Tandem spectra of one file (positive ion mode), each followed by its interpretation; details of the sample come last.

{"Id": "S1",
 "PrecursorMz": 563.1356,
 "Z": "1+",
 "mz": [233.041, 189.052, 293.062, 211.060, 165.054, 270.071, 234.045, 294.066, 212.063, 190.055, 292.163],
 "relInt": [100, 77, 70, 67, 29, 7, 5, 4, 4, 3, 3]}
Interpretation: The ion is C24H28NaO14+. Estimated probability 0.98. Retention time: 2.8 min.
Peaks:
- 165.054 C9H9O3+
- 189.052 C9H10NaO3+
- 211.060 C10H11O5+
- 233.041 C10H10NaO5+
- 293.062 C12H14NaO7+

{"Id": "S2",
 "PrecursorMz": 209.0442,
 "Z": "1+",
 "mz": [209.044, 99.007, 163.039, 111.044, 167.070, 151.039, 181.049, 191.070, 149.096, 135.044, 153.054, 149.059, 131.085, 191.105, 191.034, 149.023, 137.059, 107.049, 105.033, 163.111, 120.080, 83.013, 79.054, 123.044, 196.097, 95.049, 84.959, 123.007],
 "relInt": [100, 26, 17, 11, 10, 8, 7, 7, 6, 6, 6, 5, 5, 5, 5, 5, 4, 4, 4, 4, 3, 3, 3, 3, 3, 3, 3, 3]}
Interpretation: Precursor ion composition C10H9O5+; no structure assigned. Retention time: 3.2 min.
Peaks:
- 79.054 C6H7+ (C4H2O5 lost)
- 83.013 C4H3O2+ (C6H6O3 lost)
- 95.049 C6H7O+ (C4H2O4 lost)
- 99.007 C4H3O3+ (C6H6O2 lost)
- 105.033 C7H5O+ (C3H4O4 lost)
- 107.049 C7H7O+ (C3H2O4 lost)
- 111.044 C6H7O2+ (C4H2O3 lost)
- 123.044 C7H7O2+ (C3H2O3 lost)
- 135.044 C8H7O2+ (C2H2O3 lost)
- 137.059 C8H9O2+ (C2O3 lost)
- 149.023 C8H5O3+ (C2H4O2 lost)
- 151.039 C8H7O3+ (C2H2O2 lost)
- 153.054 C8H9O3+ (C2O2 lost)
- 163.039 C9H7O3+ (CH2O2 lost)
- 181.049 C9H9O4+ (CO lost)
- 191.034 C10H7O4+ (H2O lost)
- 209.044 C10H9O5+ precursor

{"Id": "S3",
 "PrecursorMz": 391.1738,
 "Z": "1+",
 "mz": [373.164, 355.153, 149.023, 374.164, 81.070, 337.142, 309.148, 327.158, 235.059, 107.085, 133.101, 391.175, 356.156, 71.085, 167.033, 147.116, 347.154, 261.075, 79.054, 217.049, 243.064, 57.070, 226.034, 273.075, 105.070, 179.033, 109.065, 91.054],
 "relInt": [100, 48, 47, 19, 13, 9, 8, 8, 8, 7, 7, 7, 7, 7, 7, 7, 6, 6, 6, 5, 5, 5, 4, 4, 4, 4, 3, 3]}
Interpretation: Likely formula C21H26O7 ([M+H]+, ion C21H27O7+). Estimated probability 0.93. Retention time: 3.5 min.
Peaks:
- 57.070 C4H9+
- 71.085 C5H11+
- 79.054 C6H7+
- 81.070 C6H9+
- 107.085 C8H11+
- 133.101 C10H13+
- 147.116 C11H15+
- 149.023 C8H5O3+
- 167.033 C8H7O4+
- 217.049 C12H9O4+ (C9H18O3 lost)
- 235.059 C12H11O5+ (C9H16O2 lost)
- 243.064 C14H11O4+ (C7H16O3 lost)
- 261.075 C14H13O5+ (C7H14O2 lost)
- 273.075 C15H13O5+ (C6H14O2 lost)
- 309.148 C20H21O3+ (CH6O4 lost)
- 327.158 C20H23O4+ (CH2O2 + H2O lost)
- 337.142 C21H21O4+ (3 H2O lost)
- 355.153 C21H23O5+ (2 H2O lost)
- 373.164 C21H25O6+ (H2O lost)
- 391.175 C21H27O7+ precursor

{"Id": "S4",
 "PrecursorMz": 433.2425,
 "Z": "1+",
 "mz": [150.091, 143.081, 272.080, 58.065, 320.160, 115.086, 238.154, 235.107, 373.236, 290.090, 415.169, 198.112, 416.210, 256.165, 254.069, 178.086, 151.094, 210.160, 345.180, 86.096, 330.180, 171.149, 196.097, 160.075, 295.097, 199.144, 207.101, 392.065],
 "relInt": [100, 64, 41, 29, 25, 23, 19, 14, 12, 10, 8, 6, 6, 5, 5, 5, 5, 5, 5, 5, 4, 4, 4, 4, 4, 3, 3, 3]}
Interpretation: Likely formula C22H32N4O5 ([M+H]+, ion C22H33N4O5+). Estimated probability 0.98. Retention time: 4.0 min.
Possible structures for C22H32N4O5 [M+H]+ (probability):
- 6% CC(C)CC1NC(=O)C(C)N(C)C(=O)CNC(=O)C(C(O)c2ccccc2)N(C)C1=O
- 4% CC(C)CC1NC(=O)C(C)N(C)C(=O)CNC(=O)C(Cc2ccc(O)cc2)N(C)C1=O (in silico)
- 90% none of these
Peaks:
- 58.065 C3H8N+
- 86.096 C5H12N+
- 115.086 C5H11N2O+
- 143.081 C6H11N2O2+
- 150.091 C9H12NO+
- 178.086 C10H12NO2+
- 198.112 C10H16NO3+
- 210.160 C11H20N3O+
- 235.107 C12H15N2O3+ (C10H18N2O2 lost)
- 238.154 C12H20N3O2+ (C10H13NO3 lost)
- 256.165 C12H22N3O3+ (C10H11NO2 lost)
- 320.160 C16H22N3O4+ (C6H11NO lost)
- 330.180 C18H24N3O3+ (C4H9NO2 lost)
- 345.180 C19H25N2O4+ (C3H8N2O lost)
- 373.236 C21H31N3O3+•

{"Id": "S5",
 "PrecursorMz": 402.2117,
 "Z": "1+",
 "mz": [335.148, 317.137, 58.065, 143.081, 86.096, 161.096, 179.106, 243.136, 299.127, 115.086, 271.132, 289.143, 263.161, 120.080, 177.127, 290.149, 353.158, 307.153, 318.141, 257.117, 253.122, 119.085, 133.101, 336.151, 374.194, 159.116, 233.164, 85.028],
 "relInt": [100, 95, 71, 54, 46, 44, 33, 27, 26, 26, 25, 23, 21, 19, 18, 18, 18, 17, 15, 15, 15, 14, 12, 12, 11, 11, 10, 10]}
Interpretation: The ion is C19H32NO8+. Estimated probability 0.98. Retention time: 4.2 min.
Peaks:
- 85.028 C4H5O2+
- 119.085 C9H11+
- 133.101 C10H13+
- 159.116 C12H15+
- 161.096 C11H13O+
- 177.127 C12H17O+
- 179.106 C11H15O2+
- 253.122 C17H17O2+ (C2H15NO6 lost)
- 257.117 C16H17O3+ (C3H15NO5 lost)
- 271.132 C17H19O3+ (C2H13NO5 lost)
- 289.143 C17H21O4+ (C2H11NO4 lost)
- 299.127 C18H19O4+ (CH13NO4 lost)
- 307.153 C17H23O5+ (C2H9NO3 lost)
- 317.137 C18H21O5+ (CH11NO3 lost)
- 335.148 C18H23O6+ (CH9NO2 lost)
- 353.158 C18H25O7+ (CH7NO lost)

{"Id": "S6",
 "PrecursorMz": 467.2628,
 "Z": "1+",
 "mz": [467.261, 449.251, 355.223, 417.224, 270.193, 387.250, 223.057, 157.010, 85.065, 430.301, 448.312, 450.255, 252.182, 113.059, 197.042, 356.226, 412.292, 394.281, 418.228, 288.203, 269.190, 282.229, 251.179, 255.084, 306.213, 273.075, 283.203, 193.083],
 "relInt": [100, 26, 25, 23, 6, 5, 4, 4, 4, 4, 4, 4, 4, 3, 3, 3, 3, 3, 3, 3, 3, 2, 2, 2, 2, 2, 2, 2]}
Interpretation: Likely formula C23H40O8 ([M+Na]+, ion C23H40NaO8+). Estimated probability 0.92. Retention time: 4.5 min.
Peaks:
- 85.065 C5H9O+
- 113.059 C6H9O2+
- 157.010 C4H6NaO5+
- 193.083 C9H14NaO3+
- 197.042 C7H10NaO5+
- 223.057 C9H12NaO5+
- 251.179 C19H23+
- 255.084 C10H16NaO6+
- 283.203 C18H28NaO+ (C5H12O7 lost)
- 387.250 C22H36NaO4+ (CH4O4 lost)
- 449.251 C23H38NaO7+ (H2O lost)
- 467.261 C23H40NaO8+ precursor

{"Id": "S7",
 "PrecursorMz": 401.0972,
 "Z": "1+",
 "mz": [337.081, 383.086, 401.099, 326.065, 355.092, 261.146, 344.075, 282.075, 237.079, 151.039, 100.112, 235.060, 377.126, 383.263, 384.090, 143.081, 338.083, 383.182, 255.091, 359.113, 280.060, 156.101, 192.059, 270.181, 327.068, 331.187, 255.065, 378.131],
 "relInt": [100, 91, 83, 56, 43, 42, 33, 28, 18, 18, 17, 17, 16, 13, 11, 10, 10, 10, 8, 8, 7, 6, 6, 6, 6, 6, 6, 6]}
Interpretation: Likely formula C19H16N2O8 ([M+H]+, ion C19H17N2O8+). Estimated probability 0.73. Retention time: 4.5 min.
Peaks:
- 151.039 C8H7O3+
- 235.060 C12H11O5+ (C7H6N2O3 lost)
- 255.065 C15H11O4+ (C4H6N2O4 lost)
- 255.091 C18H11N2+ (CH6O8 lost)
- 280.060 C16H10NO4+ (C3H7NO4 lost)
- 282.075 C16H12NO4+ (C3H5NO4 lost)
- 326.065 C17H12NO6+ (C2H5NO2 lost)
- 337.081 C18H13N2O5+ (CH2O2 + H2O lost)
- 344.075 C17H14NO7+ (C2H3NO lost)
- 355.092 C18H15N2O6+ (CH2O2 lost)
- 383.086 C19H15N2O7+ (H2O lost)
- 401.099 C19H17N2O8+ precursor

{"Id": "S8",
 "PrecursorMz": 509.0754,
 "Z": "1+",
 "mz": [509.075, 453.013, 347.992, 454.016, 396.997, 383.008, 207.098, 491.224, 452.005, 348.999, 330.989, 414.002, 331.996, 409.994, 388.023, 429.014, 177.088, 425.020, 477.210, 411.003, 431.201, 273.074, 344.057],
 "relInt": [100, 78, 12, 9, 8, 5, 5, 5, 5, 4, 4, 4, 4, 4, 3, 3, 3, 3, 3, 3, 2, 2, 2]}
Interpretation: No confident match or formula. Retention time: 4.5 min.

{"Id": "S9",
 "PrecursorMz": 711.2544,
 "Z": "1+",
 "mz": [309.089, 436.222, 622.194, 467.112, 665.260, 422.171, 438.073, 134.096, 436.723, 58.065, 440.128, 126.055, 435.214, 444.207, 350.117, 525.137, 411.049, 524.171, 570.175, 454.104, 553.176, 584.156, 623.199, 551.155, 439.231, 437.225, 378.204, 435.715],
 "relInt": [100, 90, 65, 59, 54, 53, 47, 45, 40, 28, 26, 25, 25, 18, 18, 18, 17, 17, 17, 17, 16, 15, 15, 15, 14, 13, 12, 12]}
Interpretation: Best formula C27H42N4O18 as [M+H]+; not identified further. Retention time: 4.6 min.
Peaks:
- 58.065 C3H8N+
- 126.055 C6H8NO2+
- 134.096 C9H12N+
- 309.089 C5H17N4O11+
- 422.171 C25H26O6+•
- 435.214 C25H29N3O4+•
- 436.222 C25H30N3O4+
- 438.073 C11H20NO17+
- 439.231 C23H35O8+
- 440.128 C18H22N3O10+
- 444.207 C17H34NO12+
- 454.104 C12H24NO17+
- 467.112 C16H23N2O14+
- 524.171 C19H30N3O14+ (C8H13NO4 lost)
- 551.155 C17H31N2O18+ (C10H12N2 lost)
- 553.176 C22H33O16+ (C5H10N4O2 lost)
- 570.175 C20H32N3O16+ (C7H11NO2 lost)
- 584.156 C20H30N3O17+ (C7H13NO lost)

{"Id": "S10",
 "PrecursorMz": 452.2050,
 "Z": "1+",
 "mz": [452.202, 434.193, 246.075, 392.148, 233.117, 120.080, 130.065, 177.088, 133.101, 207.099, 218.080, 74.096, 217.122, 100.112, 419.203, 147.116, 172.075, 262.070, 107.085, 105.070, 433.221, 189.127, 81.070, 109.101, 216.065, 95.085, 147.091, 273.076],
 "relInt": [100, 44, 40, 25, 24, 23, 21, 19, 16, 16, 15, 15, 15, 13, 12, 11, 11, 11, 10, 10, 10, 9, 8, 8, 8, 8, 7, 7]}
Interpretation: No confident match or formula. Retention time: 4.7 min.

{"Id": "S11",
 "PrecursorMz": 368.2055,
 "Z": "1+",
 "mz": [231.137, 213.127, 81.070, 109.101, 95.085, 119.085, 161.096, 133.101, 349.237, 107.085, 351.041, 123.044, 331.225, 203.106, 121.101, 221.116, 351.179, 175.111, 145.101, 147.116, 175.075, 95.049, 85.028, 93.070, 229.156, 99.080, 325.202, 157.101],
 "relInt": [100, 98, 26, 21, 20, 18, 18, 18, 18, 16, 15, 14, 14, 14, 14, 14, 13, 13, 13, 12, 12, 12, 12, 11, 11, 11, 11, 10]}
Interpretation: Likely formula C19H26O6 ([M+NH4]+, ion C19H30NO6+). Class: Prenol lipids. Estimated probability 0.97. Retention time: 4.8 min.
Peaks:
- 81.070 C6H9+
- 85.028 C4H5O2+
- 93.070 C7H9+
- 95.049 C6H7O+
- 95.085 C7H11+
- 99.080 C6H11O+
- 107.085 C8H11+
- 109.101 C8H13+
- 119.085 C9H11+
- 121.101 C9H13+
- 123.044 C7H7O2+
- 133.101 C10H13+
- 145.101 C11H13+
- 147.116 C11H15+
- 157.101 C12H13+
- 161.096 C11H13O+
- 175.075 C11H11O2+ (C8H19NO4 lost)
- 175.111 C12H15O+ (C7H15NO5 lost)
- 203.106 C13H15O2+ (C6H15NO4 lost)
- 221.116 C13H17O3+ (C6H13NO3 lost)
- 231.137 C15H19O2+ (C4H11NO4 lost)
- 351.179 C19H27O6+ (NH3 lost)

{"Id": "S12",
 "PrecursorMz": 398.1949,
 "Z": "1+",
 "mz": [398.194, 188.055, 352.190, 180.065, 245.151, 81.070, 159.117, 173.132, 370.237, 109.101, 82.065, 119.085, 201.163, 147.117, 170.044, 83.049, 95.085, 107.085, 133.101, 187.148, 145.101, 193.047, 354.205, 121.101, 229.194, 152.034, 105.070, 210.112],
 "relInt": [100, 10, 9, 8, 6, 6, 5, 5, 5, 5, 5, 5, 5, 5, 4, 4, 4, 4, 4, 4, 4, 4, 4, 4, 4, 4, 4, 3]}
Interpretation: Precursor ion composition C23H28NO5+; no structure assigned. Retention time: 4.9 min.
Peaks:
- 81.070 C6H9+
- 82.065 C5H8N+
- 83.049 C5H7O+
- 95.085 C7H11+
- 105.070 C8H9+
- 107.085 C8H11+
- 109.101 C8H13+
- 119.085 C9H11+
- 121.101 C9H13+
- 133.101 C10H13+
- 145.101 C11H13+
- 147.117 C11H15+
- 152.034 C7H6NO3+
- 159.117 C12H15+
- 170.044 C7H8NO4+
- 173.132 C13H17+
- 180.065 C9H10NO3+
- 187.148 C14H19+
- 188.055 C7H10NO5+
- 201.163 C15H21+ (C8H7NO5 lost)
- 210.112 C11H16NO3+ (C12H12O2 lost)
- 229.194 C17H25+ (C6H3NO5 lost)
- 352.190 C22H26NO3+ (CH2O2 lost)
- 354.205 C22H28NO3+ (CO2 lost)
- 398.194 C23H28NO5+ precursor

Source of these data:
Species: Alternaria
Acquired on: Q Exactive
Extract: ethyl acetate
Material: fungal culture extract
Time: 3 weeks
Method: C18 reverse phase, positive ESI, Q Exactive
Data set: Chemical and Genetic Fungal Diversity
MassIVE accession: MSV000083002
